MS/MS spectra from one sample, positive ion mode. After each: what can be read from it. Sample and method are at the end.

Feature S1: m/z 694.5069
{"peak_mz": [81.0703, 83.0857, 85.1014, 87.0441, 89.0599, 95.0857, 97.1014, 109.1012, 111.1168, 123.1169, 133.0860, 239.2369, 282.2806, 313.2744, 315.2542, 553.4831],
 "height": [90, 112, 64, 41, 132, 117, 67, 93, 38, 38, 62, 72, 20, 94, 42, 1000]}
Composition C36H73NO9P+; not identified further. Estimated probability 0.99. Eluted at 312 s.
Annotated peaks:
  553.4831 C34H65O5+
  315.2542 C18H35O4+
  313.2744 C19H37O3+
  239.2369 C16H31O+
  109.1012 C8H13+
  97.1014 C7H13+
  95.0857 C7H11+
  87.0441 C4H7O2+
  85.1014 C6H13+
  83.0857 C6H11+
  81.0703 C6H9+

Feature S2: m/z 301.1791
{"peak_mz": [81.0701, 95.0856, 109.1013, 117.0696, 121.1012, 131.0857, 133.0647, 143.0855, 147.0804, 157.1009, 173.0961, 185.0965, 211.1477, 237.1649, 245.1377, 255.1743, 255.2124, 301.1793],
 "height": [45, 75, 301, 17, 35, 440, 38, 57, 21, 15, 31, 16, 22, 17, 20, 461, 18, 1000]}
Ion C19H25O3+, likely [M+H]+ of C19H24O3; structure open. Class: Prenol lipids. Estimated probability 0.97. Eluted at 287 s.
Annotated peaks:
  301.1793 C19H25O3+ (precursor)
  255.1743 C18H23O+ loss of CH2O2
  211.1477 C16H19+ loss of C3H6O3
  173.0961 C12H13O+
  147.0804 C10H11O+
  143.0855 C11H11+
  133.0647 C9H9O+
  131.0857 C10H11+
  121.1012 C9H13+
  109.1013 C8H13+
  95.0856 C7H11+
  81.0701 C6H9+
Candidates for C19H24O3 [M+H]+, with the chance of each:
  Angustanoic acid G, CC(=O)c1ccc2c(c1)CCC1C(C)(C(=O)O)CCCC21C, p=0.49
  other, p=0.51

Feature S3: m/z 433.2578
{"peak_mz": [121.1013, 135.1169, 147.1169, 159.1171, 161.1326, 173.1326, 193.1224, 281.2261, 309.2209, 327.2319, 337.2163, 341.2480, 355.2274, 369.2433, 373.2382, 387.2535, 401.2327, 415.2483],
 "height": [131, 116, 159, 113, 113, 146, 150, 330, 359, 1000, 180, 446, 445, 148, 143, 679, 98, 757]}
Composition C25H37O6+; not identified further. Estimated probability 0.99. Eluted at 308 s.
Annotated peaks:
  415.2483 C25H35O5+ loss of H2O
  401.2327 C24H33O5+ loss of CH4O
  387.2535 C24H35O4+ loss of CH2O2
  373.2382 C23H33O4+ loss of C2H4O2
  369.2433 C24H33O3+ loss of CH2O2 + H2O
  355.2274 C23H31O3+ loss of C2H6O3
  341.2480 C23H33O2+ loss of C2H4O4
  337.2163 C23H29O2+ loss of C2H8O4
  327.2319 C22H31O2+
  309.2209 C22H29O+
  281.2261 C21H29+
  193.1224 C12H17O2+
  173.1326 C13H17+
  161.1326 C12H17+
  159.1171 C12H15+
  147.1169 C11H15+
  135.1169 C10H15+
  121.1013 C9H13+

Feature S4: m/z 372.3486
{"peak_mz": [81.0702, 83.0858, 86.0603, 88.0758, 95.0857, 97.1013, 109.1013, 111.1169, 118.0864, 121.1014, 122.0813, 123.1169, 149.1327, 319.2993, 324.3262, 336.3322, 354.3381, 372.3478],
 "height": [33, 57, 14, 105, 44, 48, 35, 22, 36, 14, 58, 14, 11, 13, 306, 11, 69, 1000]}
Composition C22H46NO3+; not identified further. Estimated probability 0.99. Eluted at 317 s.
Annotated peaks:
  372.3478 C22H46NO3+ (precursor)
  354.3381 C22H44NO2+ loss of H2O
  324.3262 C21H42NO+ loss of CH4O2
  319.2993 C22H39O+ loss of 2 H2O + NH3
  123.1169 C9H15+
  122.0813 C4H12NO3+
  121.1014 C9H13+
  118.0864 C5H12NO2+
  111.1169 C8H15+
  109.1013 C8H13+
  97.1013 C7H13+
  95.0857 C7H11+
  88.0758 C4H10NO+
  86.0603 C4H8NO+
  83.0858 C6H11+
  81.0702 C6H9+
Candidates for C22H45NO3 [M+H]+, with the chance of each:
  N,N-bis(2-hydroxyethyl)octadec-9-en-1-amine oxide, CCCCCCCCC=CCCCCCCCC[N+]([O-])(CCO)CCO, p=0.12
  other, p=0.88

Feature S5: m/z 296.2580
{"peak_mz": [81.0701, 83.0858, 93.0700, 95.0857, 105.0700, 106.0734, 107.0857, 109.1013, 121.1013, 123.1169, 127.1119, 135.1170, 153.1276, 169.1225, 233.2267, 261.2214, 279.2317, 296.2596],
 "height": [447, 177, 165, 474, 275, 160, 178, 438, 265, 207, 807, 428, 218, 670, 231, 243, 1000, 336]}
Composition C18H34NO2+; not identified further. Estimated probability 0.98. Eluted at 315 s.
Annotated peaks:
  296.2596 C18H34NO2+ (precursor)
  279.2317 C18H31O2+ loss of NH3
  261.2214 C18H29O+ loss of H2O + NH3
  233.2267 C17H29+ loss of CH5NO2
  169.1225 C10H17O2+
  153.1276 C10H17O+
  135.1170 C10H15+
  127.1119 C8H15O+
  123.1169 C9H15+
  121.1013 C9H13+
  109.1013 C8H13+
  107.0857 C8H11+
  105.0700 C8H9+
  95.0857 C7H11+
  93.0700 C7H9+
  83.0858 C6H11+
  81.0701 C6H9+

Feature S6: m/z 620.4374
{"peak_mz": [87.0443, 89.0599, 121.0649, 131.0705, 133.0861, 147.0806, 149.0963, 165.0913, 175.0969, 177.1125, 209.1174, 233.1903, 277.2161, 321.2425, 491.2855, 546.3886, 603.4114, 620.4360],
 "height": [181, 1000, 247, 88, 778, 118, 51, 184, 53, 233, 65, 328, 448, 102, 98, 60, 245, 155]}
Level 3: related to the [M+NH4]+ ion of Nonoxynol-9, CCCCCCCCCc1ccc(OCCOCCOCCOCCOCCOCCOCCOCCOCCO)cc1, with -CH2 (-14.0157 Da). 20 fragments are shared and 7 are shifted. Ion C32H62NO10+, neutral C32H58O10. Reads as one CH2 fewer (demethylated form or lower homolog). The link is tentative. Eluted at 314 s.
Annotated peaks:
  620.4360 C32H62NO10+ (precursor)
  603.4114 C32H59O10+ loss of NH3
  491.2855 C24H43O10+
  321.2425 C20H33O3+
  277.2161 C18H29O2+
  233.1903 C16H25O+
  209.1174 C12H17O3+
  177.1125 C8H17O4+
  175.0969 C8H15O4+
  165.0913 C10H13O2+
  149.0963 C10H13O+
  147.0806 C10H11O+
  133.0861 C6H13O3+
  131.0705 C6H11O3+
  121.0649 C8H9O+
  89.0599 C4H9O2+
  87.0443 C4H7O2+

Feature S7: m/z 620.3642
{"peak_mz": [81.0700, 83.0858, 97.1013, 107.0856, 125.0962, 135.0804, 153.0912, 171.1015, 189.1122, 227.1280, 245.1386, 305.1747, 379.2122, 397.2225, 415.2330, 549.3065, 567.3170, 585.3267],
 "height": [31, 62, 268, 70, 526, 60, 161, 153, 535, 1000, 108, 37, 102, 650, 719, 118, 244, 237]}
Tentative composition C30H54NO12+. Eluted at 291 s.
Annotated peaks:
  585.3267 C30H49O11+ loss of H2O + NH3
  567.3170 C30H47O10+ loss of 2 H2O + NH3
  549.3065 C30H45O9+ loss of H9NO3
  415.2330 C21H35O8+
  397.2225 C21H33O7+
  245.1386 C12H21O5+
  227.1280 C12H19O4+
  189.1122 C9H17O4+
  171.1015 C9H15O3+
  153.0912 C9H13O2+
  135.0804 C9H11O+
  125.0962 C8H13O+
  107.0856 C8H11+
  97.1013 C7H13+
  83.0858 C6H11+

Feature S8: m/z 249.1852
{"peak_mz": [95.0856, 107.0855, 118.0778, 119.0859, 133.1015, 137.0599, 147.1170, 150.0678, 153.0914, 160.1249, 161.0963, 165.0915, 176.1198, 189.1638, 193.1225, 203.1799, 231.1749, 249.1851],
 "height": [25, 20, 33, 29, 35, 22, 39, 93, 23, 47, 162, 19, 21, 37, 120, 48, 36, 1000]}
Composition C16H25O2+; not identified further. Estimated probability 0.99. Eluted at 312 s.
Annotated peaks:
  249.1851 C16H25O2+ (precursor)
  231.1749 C16H23O+ loss of H2O
  203.1799 C15H23+ loss of CH2O2
  193.1225 C12H17O2+ loss of C4H8
  189.1638 C14H21+ loss of C2H4O2
  176.1198 C12H16O+•
  165.0915 C10H13O2+ loss of C6H12
  161.0963 C11H13O+ loss of C5H12O
  160.1249 C12H16+•
  153.0914 C9H13O2+ loss of C7H12
  150.0678 C9H10O2+•
  147.1170 C11H15+
  137.0599 C8H9O2+
  133.1015 C10H13+
  119.0859 C9H11+
  118.0778 C9H10+•
  107.0855 C8H11+
  95.0856 C7H11+

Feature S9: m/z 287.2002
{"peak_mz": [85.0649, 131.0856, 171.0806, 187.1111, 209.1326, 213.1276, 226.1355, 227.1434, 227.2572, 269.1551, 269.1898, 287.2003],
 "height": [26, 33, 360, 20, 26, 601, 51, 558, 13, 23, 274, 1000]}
Composition C19H27O2+; not identified further. Estimated probability 1.00. Eluted at 297 s.
Annotated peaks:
  287.2003 C19H27O2+ (precursor)
  269.1898 C19H25O+ loss of H2O
  227.1434 C16H19O+ loss of C3H8O
  213.1276 C15H17O+ loss of C4H10O
  209.1326 C16H17+ loss of C3H10O2
  171.0806 C12H11O+
  131.0856 C10H11+
  85.0649 C5H9O+

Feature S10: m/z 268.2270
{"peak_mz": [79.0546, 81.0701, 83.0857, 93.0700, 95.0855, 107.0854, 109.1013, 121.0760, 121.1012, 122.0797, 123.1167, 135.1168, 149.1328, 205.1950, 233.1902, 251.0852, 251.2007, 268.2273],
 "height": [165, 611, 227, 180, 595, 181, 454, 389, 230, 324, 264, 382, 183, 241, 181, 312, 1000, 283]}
Composition C16H30NO2+; not identified further. Estimated probability 0.97. Eluted at 293 s.
Annotated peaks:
  268.2273 C16H30NO2+ (precursor)
  251.2007 C16H27O2+ loss of NH3
  233.1902 C16H25O+ loss of H2O + NH3
  205.1950 C15H25+ loss of CH5NO2
  149.1328 C11H17+
  135.1168 C10H15+
  123.1167 C9H15+
  121.1012 C9H13+
  109.1013 C8H13+
  107.0854 C8H11+
  95.0855 C7H11+
  93.0700 C7H9+
  83.0857 C6H11+
  81.0701 C6H9+
  79.0546 C6H7+

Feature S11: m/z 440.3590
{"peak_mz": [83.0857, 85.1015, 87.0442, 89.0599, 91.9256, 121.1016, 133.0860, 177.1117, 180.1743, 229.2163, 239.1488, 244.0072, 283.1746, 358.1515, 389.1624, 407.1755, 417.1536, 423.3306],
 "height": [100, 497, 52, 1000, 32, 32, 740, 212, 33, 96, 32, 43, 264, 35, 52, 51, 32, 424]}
Ion C22H50NO7+, likely [M+NH4]+ of C22H46O7; structure open. Estimated probability 0.97. Eluted at 306 s.
Annotated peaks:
  423.3306 C22H47O7+ loss of NH3
  283.1746 C12H27O7+
  229.2163 C14H29O2+
  177.1117 C8H17O4+
  133.0860 C6H13O3+
  89.0599 C4H9O2+
  87.0442 C4H7O2+
  85.1015 C6H13+
  83.0857 C6H11+
Candidates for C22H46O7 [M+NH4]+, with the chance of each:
  CCCCCCCCCCOCCOCCOCCOCCOCCOCCO, p=0.45
  CC(C)CCCCCCCOCCOCCOCCOCCOCCOCCO, p=0.06
  other, p=0.49

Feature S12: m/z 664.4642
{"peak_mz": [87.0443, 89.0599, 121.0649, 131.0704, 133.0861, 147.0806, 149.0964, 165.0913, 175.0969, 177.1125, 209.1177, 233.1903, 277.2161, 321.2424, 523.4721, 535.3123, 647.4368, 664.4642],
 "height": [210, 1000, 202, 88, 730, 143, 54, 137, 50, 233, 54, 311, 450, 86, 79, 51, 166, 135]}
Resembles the [M+NH4]+ spectrum of Nonoxynol-9 (CCCCCCCCCc1ccc(OCCOCCOCCOCCOCCOCCOCCOCCOCCO)cc1, m/z 634.4525); the precursor differs by +CH2O. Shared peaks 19, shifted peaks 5. Likely C34H62O11, observed as [M+NH4]+. The link is tentative. Eluted at 313 s.
Annotated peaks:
  664.4642 C34H66NO11+ (precursor)
  647.4368 C34H63O11+ loss of NH3
  321.2424 C20H33O3+
  277.2161 C18H29O2+
  209.1177 C12H17O3+
  177.1125 C8H17O4+
  175.0969 C8H15O4+
  165.0913 C10H13O2+
  149.0964 C10H13O+
  147.0806 C10H11O+
  133.0861 C6H13O3+
  131.0704 C6H11O3+
  121.0649 C8H9O+
  89.0599 C4H9O2+
  87.0443 C4H7O2+

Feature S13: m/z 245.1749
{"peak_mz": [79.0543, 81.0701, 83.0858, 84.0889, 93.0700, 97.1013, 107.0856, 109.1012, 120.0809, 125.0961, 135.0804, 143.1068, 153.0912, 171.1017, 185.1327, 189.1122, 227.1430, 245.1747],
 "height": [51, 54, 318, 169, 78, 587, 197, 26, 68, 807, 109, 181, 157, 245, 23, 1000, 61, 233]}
Ion C13H25O4+, likely [M+H]+ of C13H24O4; structure open. Class: Fatty Acyls. Estimated probability 0.98. Eluted at 288 s.
Annotated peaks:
  245.1747 C13H25O4+ (precursor)
  189.1122 C9H17O4+ loss of C4H8
  171.1017 C9H15O3+ loss of C4H10O
  143.1068 C8H15O2+
  125.0961 C8H13O+
  107.0856 C8H11+
  97.1013 C7H13+
  93.0700 C7H9+
  83.0858 C6H11+
  81.0701 C6H9+
  79.0543 C6H7+
Candidates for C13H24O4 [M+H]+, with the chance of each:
  9-butoxy-9-oxononanoic acid, CCCCOC(=O)CCCCCCCC(=O)O (in silico), p=0.16
  other, p=0.84

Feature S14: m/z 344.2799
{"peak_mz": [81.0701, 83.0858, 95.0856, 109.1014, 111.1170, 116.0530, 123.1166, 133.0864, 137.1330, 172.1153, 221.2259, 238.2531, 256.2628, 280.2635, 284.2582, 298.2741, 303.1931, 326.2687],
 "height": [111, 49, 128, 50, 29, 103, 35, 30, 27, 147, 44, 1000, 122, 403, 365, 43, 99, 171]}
Composition C19H38NO4+; not identified further. Estimated probability 0.99. Eluted at 288 s.
Annotated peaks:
  326.2687 C19H36NO3+ loss of H2O
  298.2741 C18H36NO2+ loss of CH2O2
  284.2582 C17H34NO2+ loss of C2H4O2
  280.2635 C18H34NO+ loss of CH2O2 + H2O
  256.2628 C16H34NO+ loss of C3H4O3
  238.2531 C16H32N+
  221.2259 C16H29+
  109.1014 C8H13+
  95.0856 C7H11+
  83.0858 C6H11+
  81.0701 C6H9+

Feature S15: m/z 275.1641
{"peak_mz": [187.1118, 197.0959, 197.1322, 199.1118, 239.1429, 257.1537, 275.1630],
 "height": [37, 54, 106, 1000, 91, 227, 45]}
Composition C17H23O3+; not identified further. Estimated probability 1.00. Eluted at 287 s.
Annotated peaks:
  275.1630 C17H23O3+ (precursor)
  257.1537 C17H21O2+ loss of H2O
  239.1429 C17H19O+ loss of 2 H2O
  199.1118 C14H15O+ loss of C3H8O2
  197.1322 C15H17+ loss of C2H6O3
  197.0959 C14H13O+ loss of C3H10O2

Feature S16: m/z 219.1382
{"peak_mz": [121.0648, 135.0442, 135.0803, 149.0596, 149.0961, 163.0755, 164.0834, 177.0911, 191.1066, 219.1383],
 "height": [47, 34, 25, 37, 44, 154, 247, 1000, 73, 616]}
Composition C14H19O2+; not identified further. Estimated probability 0.99. Eluted at 286 s.
Annotated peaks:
  219.1383 C14H19O2+ (precursor)
  191.1066 C12H15O2+ loss of C2H4
  177.0911 C11H13O2+ loss of C3H6
  164.0834 C10H12O2+•
  163.0755 C10H11O2+ loss of C4H8
  149.0961 C10H13O+ loss of C4H6O
  121.0648 C8H9O+ loss of C6H10O
Candidates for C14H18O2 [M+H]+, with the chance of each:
  2,2,7,7-tetramethyl-3,6-dihydrofuro[3,2-g][1]benzofuran, CC1(C)Cc2ccc3c(c2O1)OC(C)(C)C3, p=0.12
  3,8-dimethyl-2,3,4,7,8,9-hexahydropyrano[2,3-g]chromene, CC1COc2cc3c(cc2C1)OCC(C)C3, p=0.05
  2,2-dimethyl-7-(2-methylprop-2-enoxy)-3H-1-benzofuran, C=C(C)COc1cccc2c1OC(C)(C)C2, p=0.04
  other, p=0.79

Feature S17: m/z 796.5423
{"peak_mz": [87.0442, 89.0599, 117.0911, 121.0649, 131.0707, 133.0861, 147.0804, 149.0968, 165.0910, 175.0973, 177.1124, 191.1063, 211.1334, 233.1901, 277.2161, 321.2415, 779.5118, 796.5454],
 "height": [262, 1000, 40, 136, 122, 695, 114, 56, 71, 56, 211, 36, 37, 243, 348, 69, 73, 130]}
Ion C40H78NO14+, likely [M+NH4]+ of C40H74O14; structure open. Class: Benzene and substituted derivatives. Estimated probability 0.97. Eluted at 313 s.
Annotated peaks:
  796.5454 C40H78NO14+ (precursor)
  321.2415 C20H33O3+
  277.2161 C18H29O2+
  233.1901 C16H25O+
  177.1124 C8H17O4+
  175.0973 C8H15O4+
  165.0910 C10H13O2+
  149.0968 C10H13O+
  147.0804 C10H11O+
  133.0861 C6H13O3+
  131.0707 C6H11O3+
  121.0649 C8H9O+
  117.0911 C6H13O2+
  89.0599 C4H9O2+
  87.0442 C4H7O2+
Candidates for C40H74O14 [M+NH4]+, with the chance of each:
  Triton X-100.13, CC(C)(C)CC(C)(C)c1ccc(OCCOCCOCCOCCOCCOCCOCCOCCOCCOCCOCCOCCOCCO)cc1, p=0.48
  CCCCCCCCc1ccc(OCCOCCOCCOCCOCCOCCOCCOCCOCCOCCOCCOCCOCCO)cc1, p=0.15
  other, p=0.37

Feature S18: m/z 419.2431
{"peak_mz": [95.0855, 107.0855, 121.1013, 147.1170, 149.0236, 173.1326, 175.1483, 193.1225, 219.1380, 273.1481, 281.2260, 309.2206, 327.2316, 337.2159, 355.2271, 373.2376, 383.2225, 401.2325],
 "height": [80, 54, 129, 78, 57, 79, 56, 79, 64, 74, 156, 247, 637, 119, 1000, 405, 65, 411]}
Composition C24H35O6+; not identified further. Estimated probability 1.00. Eluted at 282 s.
Annotated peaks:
  401.2325 C24H33O5+ loss of H2O
  383.2225 C24H31O4+ loss of 2 H2O
  373.2376 C23H33O4+ loss of CH2O2
  355.2271 C23H31O3+ loss of CH2O2 + H2O
  337.2159 C23H29O2+ loss of CH6O4
  327.2316 C22H31O2+ loss of C2H4O4
  309.2206 C22H29O+
  281.2260 C21H29+
  273.1481 C17H21O3+
  219.1380 C14H19O2+
  193.1225 C12H17O2+
  175.1483 C13H19+
  173.1326 C13H17+
  149.0236 C8H5O3+
  147.1170 C11H15+
  121.1013 C9H13+
  107.0855 C8H11+
  95.0855 C7H11+

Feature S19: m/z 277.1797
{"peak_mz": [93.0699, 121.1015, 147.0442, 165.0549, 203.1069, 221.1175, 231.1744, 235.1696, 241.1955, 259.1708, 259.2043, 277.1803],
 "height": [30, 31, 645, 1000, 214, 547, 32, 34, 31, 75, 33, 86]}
Composition C17H25O3+; not identified further. Estimated probability 1.00. Eluted at 305 s.
Annotated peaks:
  277.1803 C17H25O3+ (precursor)
  259.1708 C17H23O2+ loss of H2O
  221.1175 C13H17O3+ loss of C4H8
  203.1069 C13H15O2+ loss of C4H10O
  165.0549 C9H9O3+
  147.0442 C9H7O2+

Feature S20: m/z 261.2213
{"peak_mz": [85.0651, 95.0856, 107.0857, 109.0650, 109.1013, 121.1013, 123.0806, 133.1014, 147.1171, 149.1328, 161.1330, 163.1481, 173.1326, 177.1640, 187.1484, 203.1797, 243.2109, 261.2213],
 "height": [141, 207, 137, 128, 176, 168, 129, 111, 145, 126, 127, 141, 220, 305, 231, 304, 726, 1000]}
Composition C18H29O+; not identified further. Estimated probability 1.00. Eluted at 302 s.
Annotated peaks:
  261.2213 C18H29O+ (precursor)
  243.2109 C18H27+ loss of H2O
  203.1797 C15H23+ loss of C3H6O
  187.1484 C14H19+ loss of C4H10O
  177.1640 C13H21+ loss of C5H8O
  173.1326 C13H17+ loss of C5H12O
  163.1481 C12H19+ loss of C6H10O
  161.1330 C12H17+
  149.1328 C11H17+
  147.1171 C11H15+
  133.1014 C10H13+
  123.0806 C8H11O+
  121.1013 C9H13+
  109.1013 C8H13+
  109.0650 C7H9O+
  107.0857 C8H11+
  95.0856 C7H11+
  85.0651 C5H9O+

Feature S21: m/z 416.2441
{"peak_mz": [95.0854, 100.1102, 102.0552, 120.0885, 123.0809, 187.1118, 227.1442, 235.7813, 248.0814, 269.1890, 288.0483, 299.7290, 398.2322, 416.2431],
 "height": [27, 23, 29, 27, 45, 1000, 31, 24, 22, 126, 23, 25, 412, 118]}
Ion C24H34NO5+, likely [M+H]+ of C24H33NO5; structure open. Estimated probability 0.83. Eluted at 286 s.
Annotated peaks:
  416.2431 C24H34NO5+ (precursor)
  398.2322 C24H32NO4+ loss of H2O
  269.1890 C19H25O+
  187.1118 C13H15O+
  123.0809 C8H11O+
Candidates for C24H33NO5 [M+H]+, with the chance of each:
  CC(C)c1ccc2c(c1)C(=O)CC1C(C)(C(=O)NC(C(=O)O)C(C)O)CCCC21C (in silico), p=0.10
  COC(=O)C(CO)NC(=O)C1(C)CCCC2(C)c3ccc(C(C)C)cc3C(=O)CC12 (in silico), p=0.04
  other, p=0.86

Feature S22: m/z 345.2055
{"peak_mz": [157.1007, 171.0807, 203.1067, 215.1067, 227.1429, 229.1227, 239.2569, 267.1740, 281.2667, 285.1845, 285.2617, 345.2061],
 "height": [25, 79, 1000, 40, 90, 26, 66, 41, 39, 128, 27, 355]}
Ion C21H29O4+, likely [M+H]+ of C21H28O4; structure open. Estimated probability 0.98. Eluted at 284 s.
Annotated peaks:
  345.2061 C21H29O4+ (precursor)
  285.1845 C19H25O2+ loss of C2H4O2
  267.1740 C19H23O+ loss of C2H6O3
  227.1429 C16H19O+
  203.1067 C13H15O2+
  171.0807 C12H11O+
Candidates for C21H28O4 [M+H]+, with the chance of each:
  Methyl 15-hydroxy-7-oxodehydroabietate, COC(=O)C1(C)CCCC2(C)c3ccc(C(C)(C)O)cc3C(=O)CC12, p=0.38
  COC(=O)C1(C)CCCC2(C)c3cc(OC)c(C(C)=O)cc3CCC12, p=0.27
  COC(=O)C1(C)CCCC2(C)c3cc(O)c(C(C)C)cc3C(=O)CC12, p=0.05
  other, p=0.30

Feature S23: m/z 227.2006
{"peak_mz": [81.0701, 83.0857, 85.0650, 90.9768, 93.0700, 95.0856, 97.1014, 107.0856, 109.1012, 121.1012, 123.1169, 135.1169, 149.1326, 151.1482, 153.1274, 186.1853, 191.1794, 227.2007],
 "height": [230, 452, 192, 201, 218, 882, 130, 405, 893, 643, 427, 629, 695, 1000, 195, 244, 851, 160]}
Composition C14H27O2+; not identified further. Estimated probability 1.00. Eluted at 292 s.
Annotated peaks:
  227.2007 C14H27O2+ (precursor)
  191.1794 C14H23+ loss of 2 H2O
  153.1274 C10H17O+ loss of C4H10O
  151.1482 C11H19+ loss of C3H8O2
  149.1326 C11H17+ loss of C3H10O2
  123.1169 C9H15+
  121.1012 C9H13+
  109.1012 C8H13+
  107.0856 C8H11+
  97.1014 C7H13+
  95.0856 C7H11+
  93.0700 C7H9+
  85.0650 C5H9O+
  83.0857 C6H11+
  81.0701 C6H9+

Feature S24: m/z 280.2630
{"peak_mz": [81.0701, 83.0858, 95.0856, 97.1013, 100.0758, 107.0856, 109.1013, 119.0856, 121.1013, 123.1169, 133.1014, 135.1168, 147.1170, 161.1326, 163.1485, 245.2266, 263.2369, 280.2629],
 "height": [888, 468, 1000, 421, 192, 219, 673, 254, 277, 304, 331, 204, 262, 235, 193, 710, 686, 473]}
Composition C18H34NO+; not identified further. Estimated probability 0.99. Eluted at 308 s.
Annotated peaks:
  280.2629 C18H34NO+ (precursor)
  263.2369 C18H31O+ loss of NH3
  245.2266 C18H29+ loss of H2O + NH3
  163.1485 C12H19+
  147.1170 C11H15+
  135.1168 C10H15+
  133.1014 C10H13+
  123.1169 C9H15+
  121.1013 C9H13+
  119.0856 C9H11+
  109.1013 C8H13+
  107.0856 C8H11+
  100.0758 C5H10NO+
  97.1013 C7H13+
  95.0856 C7H11+
  83.0858 C6H11+
  81.0701 C6H9+

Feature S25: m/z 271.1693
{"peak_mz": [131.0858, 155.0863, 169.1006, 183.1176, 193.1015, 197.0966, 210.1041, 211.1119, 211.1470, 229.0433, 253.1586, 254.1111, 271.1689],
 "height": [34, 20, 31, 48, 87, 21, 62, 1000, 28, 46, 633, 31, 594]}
Ion C18H23O2+, likely [M+H]+ of C18H22O2; structure open. Estimated probability 0.77. Eluted at 294 s.
Annotated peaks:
  271.1689 C18H23O2+ (precursor)
  253.1586 C18H21O+ loss of H2O
  211.1119 C15H15O+ loss of C3H8O
  193.1015 C15H13+ loss of C3H10O2
  183.1176 C14H15+ loss of C4H8O2

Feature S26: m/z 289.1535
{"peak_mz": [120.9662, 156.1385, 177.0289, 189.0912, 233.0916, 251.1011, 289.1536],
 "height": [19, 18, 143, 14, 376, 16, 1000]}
Ion C12H27NaO4P+, likely [M+Na]+ of C12H27O4P; structure open. Estimated probability 0.99. Eluted at 309 s.
Annotated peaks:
  289.1536 C12H27NaO4P+ (precursor)
  233.0916 C8H19NaO4P+ loss of C4H8
  177.0289 C4H11NaO4P+
Candidates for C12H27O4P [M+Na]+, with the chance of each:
  Triisobutyl phosphate, CC(C)COP(=O)(OCC(C)C)OCC(C)C, p=0.27
  Tributyl phosphate, CCCCOP(=O)(OCCCC)OCCCC, p=0.06
  other, p=0.67

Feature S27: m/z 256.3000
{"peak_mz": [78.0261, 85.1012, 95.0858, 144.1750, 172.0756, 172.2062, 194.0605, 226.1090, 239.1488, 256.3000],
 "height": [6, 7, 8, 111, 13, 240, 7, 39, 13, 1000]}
Composition C17H38N+; not identified further. Estimated probability 1.00. Eluted at 295 s.
Annotated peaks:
  256.3000 C17H38N+ (precursor)
  172.2062 C11H26N+ loss of C6H12
  144.1750 C9H22N+

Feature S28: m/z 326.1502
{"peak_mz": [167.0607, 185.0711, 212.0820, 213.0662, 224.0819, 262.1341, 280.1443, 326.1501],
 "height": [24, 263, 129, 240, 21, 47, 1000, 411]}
Ion C18H20N3O3+, likely [M+H]+ of C18H19N3O3; structure open. Estimated probability 1.00. Eluted at 296 s.
Annotated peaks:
  326.1501 C18H20N3O3+ (precursor)
  280.1443 C17H18N3O+ loss of CH2O2
  262.1341 C17H16N3+ loss of CH2O2 + H2O
  213.0662 C12H9N2O2+
  212.0820 C12H10N3O+
  185.0711 C11H9N2O+
Candidates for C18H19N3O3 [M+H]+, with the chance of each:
  CCC(C)C(NC(=O)c1cc2c(cn1)[nH]c1ccccc12)C(=O)O, p=0.05
  CC(C)CC(NC(=O)c1nccc2c1[nH]c1ccccc12)C(=O)O (in silico), p=0.04
  CC(C)CC(NC(=O)c1cc2c(cn1)[nH]c1ccccc12)C(=O)O, p=0.03
  other, p=0.88

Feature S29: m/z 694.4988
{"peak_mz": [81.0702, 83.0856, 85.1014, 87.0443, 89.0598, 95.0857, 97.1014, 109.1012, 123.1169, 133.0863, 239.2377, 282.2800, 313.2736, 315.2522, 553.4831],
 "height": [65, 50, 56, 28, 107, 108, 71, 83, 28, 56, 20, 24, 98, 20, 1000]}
Composition C36H73NO9P+; not identified further. Estimated probability 0.99. Eluted at 306 s.
Annotated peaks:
  553.4831 C34H65O5+
  313.2736 C19H37O3+
  109.1012 C8H13+
  97.1014 C7H13+
  95.0857 C7H11+
  85.1014 C6H13+
  83.0856 C6H11+
  81.0702 C6H9+

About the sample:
Species: Amycolatopsis
Instrument: Q-Exactive
Preparation in this study: Cell culture extracts analysed by LC-MS/MS on a Q-Exactive instrument.
Study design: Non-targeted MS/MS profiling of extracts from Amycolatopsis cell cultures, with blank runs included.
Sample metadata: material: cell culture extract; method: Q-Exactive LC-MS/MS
Project: Amycolatopsis Extracts
Accession: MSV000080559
